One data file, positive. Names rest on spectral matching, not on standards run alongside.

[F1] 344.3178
80.948 (43), 83.087 (42, C6H11+), 85.067 (51), 92.059 (43), 96.088 (35), 97.103 (82), 107.087 (32), 111.121 (65), 113.090 (34), 115.043 (46), 115.077 (30), 116.054 (40), 123.113 (53), 133.103 (34), 140.158 (34), 141.128 (155, C9H17O+), 157.113 (27), 165.123 (35), 169.158 (73), 175.151 (31), 207.174 (38), 221.225 (28), 245.231 (104), 253.255 (39), 254.264 (38), 263.239 (94, C18H31O+ (loss of C2H11NO2)), 281.247 (189, C18H33O2+ (loss of C2H9NO)), 285.087 (32), 299.217 (51), 299.260 (999, C18H35O3+ (loss of C2H7N)), 300.265 (205), 303.169 (30), 324.333 (28), 327.290 (302, C20H39O3+ (loss of NH3)), 328.298 (69), 336.276 (32)
Annotation: Ion C20H42NO3+, likely [M+NH4]+ of C20H38O3; structure open. Likely class: Fatty Acyls. Retention 458 s.
Possible structures for C20H38O3 [M+NH4]+ (probability): 0.15 ethyl 10-oxooctadecanoate, CCCCCCCCC(=O)CCCCCCCCC(=O)OCC; 0.85 other

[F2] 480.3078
86.099 (64), 91.052 (51), 95.074 (66), 104.109 (100, C5H14NO+), 132.986 (54), 140.009 (49), 166.125 (66), 167.007 (61), 184.072 (74), 196.063 (49, C9H10NO4+), 203.027 (49), 205.191 (56), 213.977 (89), 227.017 (61), 242.284 (69, C16H36N+), 265.237 (64), 285.171 (51), 308.295 (222, C20H38NO+), 310.303 (61), 339.290 (999, C21H39O3+), 340.282 (143), 340.308 (192), 341.965 (66), 363.013 (56), 413.191 (49), 413.265 (56, C19H42O7P+ (loss of C4H5N)), 420.264 (61), 432.936 (84), 433.226 (61), 455.151 (115), 460.341 (61), 462.276 (84), 463.313 (72), 465.220 (56), 478.314 (51), 480.314 (340, C23H47NO7P+ (precursor))
Annotation: The ion is C23H47NO7P+. Likely class: Glycerophospholipids. Retention 375 s.

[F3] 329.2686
81.073 (91), 82.072 (31), 83.087 (204, C6H11+), 93.053 (31), 93.070 (65, C7H9+), 95.085 (171, C7H11+), 97.065 (39), 97.101 (58, C7H13+), 107.086 (90, C8H11+), 109.100 (97), 111.080 (74, C7H11O+), 111.119 (48, C8H15+), 121.102 (268, C9H13+), 122.104 (42), 123.118 (151, C9H15+), 125.098 (52), 135.116 (445, C10H15+), 137.134 (114, C10H17+), 139.111 (37), 145.069 (34), 149.129 (87), 167.143 (31), 168.151 (33), 181.155 (33), 183.038 (35), 219.213 (344, C16H27+), 220.219 (112), 237.223 (999, C16H29O+ (loss of C3H8O3)), 238.226 (165), 251.096 (39), 255.228 (89), 257.241 (34), 306.677 (32), 311.260 (431, C19H35O3+ (loss of H2O)), 312.258 (105), 329.267 (69, C19H37O4+ (precursor))
Annotation: The ion is C19H37O4+. Retention 393 s.

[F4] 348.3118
81.071 (42, C6H9+), 83.085 (84, C6H11+), 85.102 (158, C6H13+), 95.083 (68), 97.101 (36, C7H13+), 99.117 (39), 109.101 (89, C8H13+), 112.030 (81), 123.120 (41), 124.120 (20), 137.134 (26, C10H17+), 139.146 (30), 149.015 (66), 151.148 (28), 165.166 (27), 167.025 (32), 187.035 (16), 201.137 (19), 209.063 (18), 221.226 (35, C16H29+), 223.053 (45), 231.146 (75), 239.236 (863, C16H31O+), 240.240 (165), 258.245 (21), 275.253 (22), 293.165 (18), 295.196 (42), 313.208 (49), 313.274 (999, C19H37O3+ (loss of H2O + NH3)), 314.164 (17), 314.278 (109), 315.283 (36), 331.219 (194), 331.284 (272, C19H39O4+ (loss of NH3)), 332.292 (69)
Annotation: Level 3: C19H38O4 | [M+NH4]+ | MG 16:0 or isomer. The spectrum gives chain length, not branching or attachment site. Compound class: monoacylglycerol. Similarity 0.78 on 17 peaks. Retention 423 s.

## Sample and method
Sample origin: Homo sapiens
Mass spectrometer: impact
Preparation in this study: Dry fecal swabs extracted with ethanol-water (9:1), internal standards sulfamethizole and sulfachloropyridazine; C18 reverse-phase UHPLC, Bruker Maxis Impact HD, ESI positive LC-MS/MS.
Time: day 12
Extract: ethanol-water (9:1)
Material: feces
Clinical group: healthy
Method: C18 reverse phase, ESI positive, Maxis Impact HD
Data set: Malawi Legume Study
Accession: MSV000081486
